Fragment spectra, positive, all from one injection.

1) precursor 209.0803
69.033	30% <C4H5O+>
97.076	6%
101.060	6% <C5H9O2+>
105.070	8% <C8H9+>
107.085	6% <C8H11+>
108.044	8%
110.071	7%
111.091	3%
112.086	5%
117.959	5%
119.085	8% <C9H11+ (loss of C2H2O4)>
120.081	15%
122.071	7%
123.044	20% <C7H7O2+ (loss of C4H6O2)>
123.080	7% <C8H11O+ (loss of C3H2O3)>
124.086	6%
133.064	8% <C9H9O+ (loss of C2H4O3)>
135.080	13% <C9H11O+ (loss of C2H2O3)>
149.023	5% <C8H5O3+ (loss of C3H8O)>
149.060	15% <C9H9O2+ (loss of C2H4O2)>
150.102	6%
151.039	15% <C8H7O3+ (loss of C3H6O)>
154.050	18%
163.075	16% <C10H11O2+ (loss of CH2O2)>
163.097	16%
163.112	6%
164.081	6%
165.113	5%
166.108	3%
167.070	22% <C9H11O3+ (loss of C2H2O)>
168.065	3%
168.101	3%
169.050	6% <C8H9O4+ (loss of C3H4)>
177.054	7% <C10H9O3+ (loss of CH4O)>
191.070	26% <C11H11O3+ (loss of H2O)>
209.080	100% <C11H13O4+ (precursor)>
Formula only (level 4): ion C11H13O4+; adduct uncertain. Elutes at 695 s.

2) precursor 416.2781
58.065	52% <C3H8N+>
86.096	6% <C5H12N+>
115.087	11%
119.085	11% <C9H11+>
134.096	39% <C9H12N+>
143.081	25%
156.101	26% <C8H14NO2+>
161.132	12% <C12H17+>
163.147	7% <C12H19+>
168.101	24% <C9H14NO2+>
171.149	9%
182.081	6% <C9H12NO3+>
182.117	11% <C10H16NO2+>
199.144	6%
200.091	100% <C9H14NO4+>
201.095	7%
213.163	6% <C16H21+>
214.107	14% <C10H16NO4+>
217.096	6%
217.195	5% <C16H25+>
219.113	6%
225.163	8% <C17H21+>
238.155	10%
243.174	5% <C17H23O+>
256.182	7%
261.185	5% <C17H25O2+>
302.209	7%
304.164	11%
312.170	18%
313.173	7%
326.210	13% <C21H28NO2+ (loss of C4H10O2)>
344.221	11% <C21H30NO3+ (loss of C4H8O)>
380.257	16% <C25H34NO2+ (loss of 2 H2O)>
398.268	81% <C25H36NO3+ (loss of H2O)>
399.270	13%
416.278	6% <C25H38NO4+ (precursor)>
Ion C25H38NO4+, likely [M+H]+ of C25H37NO4; structure open. (p = 0.99). Elutes at 695 s.
Ranked candidates for C25H37NO4 [M+H]+: CC1CC(C)C2C(C=CC(C3(C)OC3C)C2C(=O)C2=C(O)C(C(C)C)N(C)C2=O)C1: 27% | none of these: 73%

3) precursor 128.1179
58.065	3%
59.060	7% <C2H7N2+ (loss of C4H7N)>
60.044	2%
70.065	19% <C4H8N+ (loss of C2H6N2)>
82.065	2%
83.060	3%
84.081	5% <C5H10N+ (loss of CH4N2)>
85.076	5% <C4H9N2+ (loss of C2H5N)>
86.060	3%
111.091	100% <C6H11N2+ (loss of NH3)>
112.095	4%
128.118	24% <C6H14N3+ (precursor)>
Ion formula C6H14N3+; adduct and structure open. (p = 1.00). Elutes at 696 s.
Ranked candidates for C6H13N3 [M+H]+: 2-(2-methyl-4,5-dihydroimidazol-1-yl)ethanamine, CC1=NCCN1CCN: 10% | none of these: 90%

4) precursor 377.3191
55.054	6% <C4H7+>
57.070	38% <C4H9+>
69.070	100% <C5H9+>
70.073	2%
71.085	2%
81.070	21% <C6H9+>
83.085	26% <C6H11+>
95.085	11% <C7H11+>
107.085	5% <C8H11+>
109.101	12% <C8H13+>
121.101	6%
125.132	8% <C9H17+>
135.116	2%
155.085	3%
156.138	14%
157.101	7% <C12H13+>
183.117	8% <C14H15+>
185.132	2%
187.148	2%
197.132	3%
199.148	5% <C15H19+>
211.147	6% <C16H19+>
223.147	2%
237.163	3%
251.179	13% <C19H23+>
252.186	14% <C19H24+•>
253.195	11% <C19H25+>
293.226	8% <C22H29+ (loss of C6H12)>
307.242	2%
377.318	25% <C28H41+ (precursor)>
Ion formula C28H41+; adduct and structure open. Class: Steroids and steroid derivatives. (p = 1.00). Elutes at 697 s.

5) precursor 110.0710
54.034	1%
56.050	2% <C3H6N+ (loss of C2H2N2)>
67.054	1%
68.049	8% <C4H6N+ (loss of CH2N2)>
69.045	18% <C3H5N2+ (loss of C2H3N)>
70.065	10% <C4H8N+ (loss of CN2)>
71.073	1%
81.044	1% <C4H5N2+ (loss of CH3N)>
82.065	1%
83.060	5% <C4H7N2+ (loss of HCN)>
84.080	1%
87.004	1%
93.044	3% <C5H5N2+ (loss of NH3)>
94.065	3%
96.068	1%
110.071	100% <C5H8N3+ (precursor)>
Ion formula C5H8N3+; adduct and structure open. (p = 1.00). Elutes at 697 s.

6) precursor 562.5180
62.060	45% <C2H8NO+>
67.054	2%
69.070	3%
81.070	3%
83.085	2%
95.085	3%
98.060	2%
109.101	3%
282.279	13% <C18H36NO+>
306.278	100% <C20H36NO+>
307.281	9%
324.289	11% <C20H38NO2+>
Ion C36H68NO3+, likely [M+H]+ of C36H67NO3; structure open. Class: Fatty Acyls. (p = 0.78). Elutes at 698 s.
Ranked candidates for C36H67NO3 [M+H]+: CCCCCC=CCC=CCCCCCCCC(=O)NCCOC(=O)CCCCCCCCCCCCCCC (in silico): 15% | N-hexadecanoyl-N-(2-hydroxyethyl)octadeca-9,12-dienamide, CCCCCC=CCC=CCCCCCCCC(=O)N(CCO)C(=O)CCCCCCCCCCCCCCC: 7% | 2-(hexadecanoylamino)ethyl (9Z,12Z)-octadeca-9,12-dienoate, CCCCCC=CCC=CCCCCCCCC(=O)OCCNC(=O)CCCCCCCCCCCCCCC: 6% | none of these: 72%

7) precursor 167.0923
56.050	2%
59.061	3%
69.969	3%
83.060	4% <C4H7N2+ (loss of C3H4N2O)>
84.081	2%
85.076	2%
97.076	2%
109.076	8% <C6H9N2+ (loss of CH2N2O)>
111.091	3%
112.087	2%
123.091	3%
124.087	19% <C6H10N3+ (loss of HNCO)>
125.082	100% <C5H9N4+ (loss of C2H2O)>
125.106	2%
126.085	2%
126.102	4%
150.102	13%
167.092	13% <C7H11N4O+ (precursor)>
Ion C7H11N4O+, likely [M+H]+ of C7H10N4O; structure open. Class: Organonitrogen compounds. (p = 0.94). Elutes at 698 s.
Ranked candidates for C7H10N4O [M+H]+: CC(=O)Nc1nc(C)nc(C)n1 (in silico): 6% | CC(=O)Nc1nnc(C)c(C)n1 (in silico): 5% | N-[6-(methylamino)pyrimidin-4-yl]acetamide, CNc1cc(NC(C)=O)ncn1: 4% | none of these: 85%

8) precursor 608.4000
57.070	4% <C4H9+>
58.065	20% <C3H8N+>
69.070	4% <C5H9+>
70.065	8% <C4H8N+>
86.060	12% <C4H8NO+>
100.112	16% <C6H14N+>
114.055	30% <C5H8NO2+>
157.097	37% <C7H13N2O2+>
166.122	5% <C10H16NO+>
175.107	15% <C7H15N2O3+>
182.117	4%
184.132	4% <C10H18NO2+>
186.112	5% <C9H16NO3+>
194.117	100% <C11H16NO2+>
195.121	4%
212.128	12% <C11H18NO3+>
213.159	8% <C11H21N2O2+>
224.164	4% <C13H22NO2+>
255.169	6% <C13H23N2O3+>
262.252	36% <C18H32N+>
271.165	13% <C13H23N2O4+>
283.162	6%
327.078	6%
340.222	10% <C17H30N3O4+>
368.215	3%
368.253	10% <C19H34N3O4+>
383.139	14%
439.203	14%
440.206	7%
453.306	67% <C23H41N4O5+>
454.308	8%
481.300	36% <C24H41N4O6+>
482.304	6%
495.266	15%
496.266	6%
608.399	17% <C31H54N5O7+ (precursor)>
Ion C31H54N5O7+, likely [M+H]+ of C31H53N5O7; structure open. Class: Peptidomimetics. (p = 0.98). Elutes at 698 s.
Ranked candidates for C31H53N5O7 [M+H]+: CCC(C)C1NC(=O)C2CCCN2C(=O)C(C(C)CC)OC(=O)CCNC(=O)C(C)N(C)C(=O)C(C(C)CC)N(C)C1=O: 7% | CCC(C)C1N=C(O)C2CCCN2C(=O)C(CC(C)C)OC(=O)CCN=C(O)C(C)N(C)C(=O)C(C(C)CC)N(C)C1=O: 6% | none of these: 87%

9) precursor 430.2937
95.085	2% <C7H11+>
105.070	4% <C8H9+>
109.101	2% <C8H13+>
119.085	4% <C9H11+>
143.085	3% <C11H11+>
145.101	3% <C11H13+>
147.117	2% <C11H15+>
161.132	11% <C12H17+>
163.148	7% <C12H19+>
170.117	30% <C9H16NO2+ (*c1c(O)c(C(C)CC)n(C)c1O)>
171.117	3% <C13H15+>
182.117	27% <C10H16NO2+>
196.096	7% <C10H14NO3+ (*C(=O)c1c(O)c(C(C)CC)n(C)c1O)>
196.133	6% <C11H18NO2+>
201.163	2% <C15H21+>
213.163	6% <C16H21+>
214.107	100% <C10H16NO4+>
215.110	7%
217.195	4% <C16H25+>
224.164	3% <C13H22NO2+>
225.163	6% <C17H21+>
231.174	5% <C16H23O+>
243.173	4% <C17H23O+>
261.184	4% <C17H25O2+ (*C(=O)C1C2C(C)CC(C)CC2C=CC1C1(C)OC1C)>
285.184	3% <C19H25O2+>
316.226	7% <C20H30NO2+>
340.226	11% <C22H30NO2+ (loss of C4H10O2)>
355.212	4%
358.237	13% <C22H32NO3+ (*C1C=CC2CC(C)CC(C)C2C1C(=O)c1c(O)c(C(C)CC)n(C)c1O)>
384.289	5% <C25H38NO2+ (loss of CH2O2)>
388.283	6% <C24H38NO3+ (loss of C2H2O)>
394.272	16% <C26H36NO2+ (loss of 2 H2O)>
395.276	3%
412.283	80% <C26H38NO3+ (loss of H2O)>
413.287	15%
430.294	11% <C26H40NO4+ (precursor)>
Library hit: CCC(C)c1c(O)c(C(=O)C2C3C(C)CC(C)CC3C=CC2C2(C)OC2C)c(O)n1C; C26H39NO4; [M+H]+. Elutes at 699 s.

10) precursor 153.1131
58.065	5% <C3H8N+ (loss of C4H5N3)>
59.060	9% <C2H7N2+ (loss of C5H6N2)>
68.049	12% <C4H6N+ (loss of C3H7N3)>
70.065	18% <C4H8N+ (loss of C3H5N3)>
71.060	11% <C3H7N2+ (loss of C4H6N2)>
72.044	6%
83.049	12%
83.060	10% <C4H7N2+ (loss of C3H6N2)>
85.076	13% <C4H9N2+ (loss of C3H4N2)>
88.004	8%
89.002	12%
93.070	7%
95.060	30% <C5H7N2+ (loss of C2H6N2)>
97.009	7%
97.076	8% <C5H9N2+ (loss of C2H4N2)>
98.007	8%
100.014	5%
107.085	8%
109.076	13% <C6H9N2+ (loss of CH4N2)>
110.060	11%
110.071	23% <C5H8N3+ (loss of C2H5N)>
111.020	22%
111.079	19%
111.091	37% <C6H11N2+ (loss of CH2N2)>
112.018	41%
112.050	14%
112.087	100% <C5H10N3+ (loss of C2H3N)>
113.034	5%
122.071	5% <C6H8N3+ (loss of CH5N)>
125.096	5%
135.080	8%
135.091	5%
136.039	5%
136.087	42% <C7H10N3+ (loss of NH3)>
137.107	5%
153.113	77% <C7H13N4+ (precursor)>
Ion formula C7H13N4+; adduct and structure open. (p = 0.97). Elutes at 699 s.

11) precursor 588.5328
62.060	62% <C2H8NO+>
67.054	5% <C5H7+>
69.070	5% <C5H9+>
81.070	8% <C6H9+>
83.085	4%
95.085	8% <C7H11+>
98.060	3%
109.101	5% <C8H13+>
123.117	3%
306.278	100% <C20H36NO+>
307.256	3%
307.282	7%
308.294	37% <C20H38NO+>
309.297	5%
324.289	14% <C20H38NO2+>
326.304	6% <C20H40NO2+>
Ion C38H70NO3+, likely [M+H]+ of C38H69NO3; structure open. Class: Fatty Acyls. (p = 0.92). Elutes at 699 s.
Ranked candidates for C38H69NO3 [M+H]+: CCCCCC=CCC=CCCCCCCCC(=O)NCCOC(=O)CCCCCCCC=CCCCCCCCC (in silico): 19% | none of these: 81%

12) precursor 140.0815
56.050	8% <C3H6N+ (loss of C3H4N2O)>
57.045	4% <C2H5N2+ (loss of C4H5NO)>
58.029	21% <C2H4NO+ (loss of C4H6N2)>
58.065	7% <C3H8N+ (loss of C3H2N2O)>
67.054	3%
70.065	5% <C4H8N+ (loss of C2H2N2O)>
71.060	5% <C3H7N2+ (loss of C3H3NO)>
72.081	4% <C4H10N+ (loss of C2N2O)>
81.044	3%
81.070	3%
82.065	7% <C5H8N+ (loss of CH2N2O)>
95.060	9% <C5H7N2+ (loss of CH3NO)>
95.085	3%
96.081	5%
97.076	12% <C5H9N2+ (loss of HNCO)>
98.071	100% <C4H8N3+ (loss of C2H2O)>
98.096	7%
99.055	27% <C4H7N2O+ (loss of C2H3N)>
99.091	7%
111.091	6%
112.087	4% <C5H10N3+ (loss of CO)>
116.972	11%
122.071	64% <C6H8N3+ (loss of H2O)>
122.096	2%
123.031	4%
123.055	3%
123.074	3%
123.091	11%
140.081	84% <C6H10N3O+ (precursor)>
Ion formula C6H10N3O+; adduct and structure open. (p = 0.99). Elutes at 699 s.

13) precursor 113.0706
54.034	12% <C3H4N+ (loss of C2H5NO)>
56.050	3%
58.065	3%
68.049	3%
69.033	19% <C4H5O+ (loss of CH4N2)>
70.065	17% <C4H8N+ (loss of HNCO)>
71.060	6% <C3H7N2+ (loss of C2H2O)>
72.081	5%
79.054	2%
83.060	100% <C4H7N2+ (loss of CH2O)>
84.063	3%
85.076	3%
95.060	6% <C5H7N2+ (loss of H2O)>
96.080	15%
97.076	7%
113.071	11% <C5H9N2O+ (precursor)>
Ion C5H9N2O+, likely [M+H]+ of C5H8N2O; structure open. (p = 0.92). Elutes at 700 s.
Ranked candidates for C5H8N2O [M+H]+: 2H-pyrimidin-1-ylmethanol, OCN1C=CC=NC1: 28% | none of these: 72%

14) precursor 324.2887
57.070	4%
62.060	100% <C2H8NO+>
67.054	4%
69.070	4%
81.070	10% <C6H9+>
83.085	3%
95.086	13% <C7H11+>
97.064	3%
109.101	3%
115.075	4%
119.085	2%
121.101	2%
135.116	3%
284.294	7%
306.278	6% <C20H36NO+ (loss of H2O)>
307.260	3%
324.288	16% <C20H38NO2+ (precursor)>
[M+H]+ of NAE 18:2, C20H37NO2. (p = 0.96). Elutes at 700 s.

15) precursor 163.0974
54.034	54% <C3H4N+>
68.049	2%
80.037	3%
81.045	61% <C4H5N2+ (loss of C4H6N2)>
82.052	66%
83.056	2%
95.060	12% <C5H7N2+ (loss of C3H4N2)>
97.076	3%
98.071	3%
120.055	4%
121.064	8%
121.075	5% <C7H9N2+ (loss of CH2N2)>
122.071	100% <C6H8N3+ (loss of C2H3N)>
123.055	2%
123.079	52% <C6H9N3+•>
136.087	37% <C7H10N3+ (loss of HCN)>
140.081	18%
146.071	3%
163.097	100% <C8H11N4+ (precursor)>
Ion formula C8H11N4+; adduct and structure open. (p = 1.00). Elutes at 701 s.

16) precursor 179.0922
56.013	20% <C2H2NO+>
56.050	3%
58.065	5% <C3H8N+>
68.049	5% <C4H6N+>
69.045	2%
83.060	4%
88.021	3%
95.060	19% <C5H7N2+ (loss of C3H4N2O)>
96.055	7% <C4H6N3+ (loss of C4H5NO)>
97.039	23% <C4H5N2O+ (loss of C4H6N2)>
97.076	6% <C5H9N2+ (loss of C3H2N2O)>
109.076	2%
110.071	8% <C5H8N3+ (loss of C3H3NO)>
111.091	5% <C6H11N2+ (loss of C2N2O)>
112.087	5% <C5H10N3+ (loss of C3HNO)>
119.049	6%
120.044	9% <C7H6NO+ (loss of CH5N3)>
120.055	5% <C6H6N3+ (loss of C2H5NO)>
121.076	4%
122.071	5% <C6H8N3+ (loss of C2H3NO)>
124.087	3%
133.064	6%
136.087	10% <C7H10N3+ (loss of HNCO)>
137.061	3%
137.082	100% <C6H9N4+ (loss of C2H2O)>
137.107	3%
138.055	3%
138.066	6% <C6H8N3O+ (loss of C2H3N)>
138.085	2%
138.102	11%
139.097	3%
161.059	9%
161.081	6% <C8H9N4+ (loss of H2O)>
162.102	8%
163.097	3%
179.092	34% <C8H11N4O+ (precursor)>
Ion formula C8H11N4O+; adduct and structure open. (p = 0.97). Elutes at 701 s.

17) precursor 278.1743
55.054	3% <C4H7+>
57.070	1% <C4H9+>
59.049	9% <C3H7O+>
67.054	10% <C5H7+>
69.070	4% <C5H9+>
79.054	5% <C6H7+>
81.070	15% <C6H9+>
83.085	3% <C6H11+>
87.044	4% <C4H7O2+>
91.054	1% <C7H7+>
93.070	11% <C7H9+>
95.085	16% <C7H11+>
97.101	5% <C7H13+>
105.070	3% <C8H9+>
107.085	8% <C8H11+>
109.101	9% <C8H13+>
119.085	3% <C9H11+>
121.064	4% <C8H9O+>
121.101	7%
123.116	5% <C9H15+>
133.101	4% <C10H13+>
135.117	8% <C10H15+>
137.132	1% <C10H17+>
140.034	16% <C6H6NO3+>
147.116	4% <C11H15+>
149.023	5% <C8H5O3+>
149.132	4% <C11H17+>
154.050	6% <C7H8NO3+>
163.148	4% <C12H19+>
167.993	1%
182.080	4% <C9H12NO3+ (loss of C7H12)>
208.096	3% <C11H14NO3+ (loss of C5H10)>
219.056	4%
232.067	1%
243.065	1%
278.174	100% <C16H24NO3+ (precursor)>
Ion C16H24NO3+, likely [M+H]+ of C16H23NO3; structure open. (p = 0.97). Elutes at 701 s.
Ranked candidates for C16H23NO3 [M+H]+: Cordypyridone B, C=CC1(C)CC(C)CC(C)C1c1c(O)ccn(O)c1=O: 18% | CC1CC(C)C2c3c(ccn(O)c3=O)OC(C)C2(C)C1: 8% | Asperpyridone A, COn1ccc2c(c1=O)C1C(C)CC(C)CC1C(C)O2: 4% | Hypocrellutin A, CC1CC(C)C2c3c(ccn(O)c3=O)OC(C)(C1)C2C: 4% | Methyl pyridoxatin, C=CC1CC(C)CC(C)C1c1c(O)ccn(OC)c1=O: 3% | none of these: 63%

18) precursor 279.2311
55.055	9% <C4H7+>
57.070	8% <C4H9+>
67.054	76% <C5H7+>
69.070	20% <C5H9+>
70.065	6%
71.085	8% <C5H11+>
79.054	14% <C6H7+>
81.070	98% <C6H9+>
83.085	8% <C6H11+>
91.054	7% <C7H7+>
93.070	25% <C7H9+>
95.085	100% <C7H11+>
97.101	8% <C7H13+>
99.080	6% <C6H11O+>
105.069	17% <C8H9+>
107.085	20% <C8H11+>
109.101	54% <C8H13+>
119.085	5% <C9H11+>
121.101	15%
123.117	33% <C9H15+>
133.064	8% <C9H9O+>
133.101	9% <C10H13+>
135.116	15% <C10H15+>
145.101	6% <C11H13+>
147.117	8% <C11H15+>
149.023	45%
161.059	9%
161.095	6%
173.132	8%
176.070	7%
179.070	15%
187.075	8%
205.086	6%
208.096	7%
219.056	37%
279.229	29% <C18H31O2+ (precursor)>
Ion formula C18H31O2+; adduct and structure open. Class: Fatty Acyls. (p = 1.00). Elutes at 702 s.

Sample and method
Organism: Alternaria
Instrument: Q Exactive
Time: 3 weeks
Method: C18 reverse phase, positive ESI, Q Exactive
Material: fungal culture extract
Extract: ethyl acetate
Project: Chemical and Genetic Fungal Diversity
Repository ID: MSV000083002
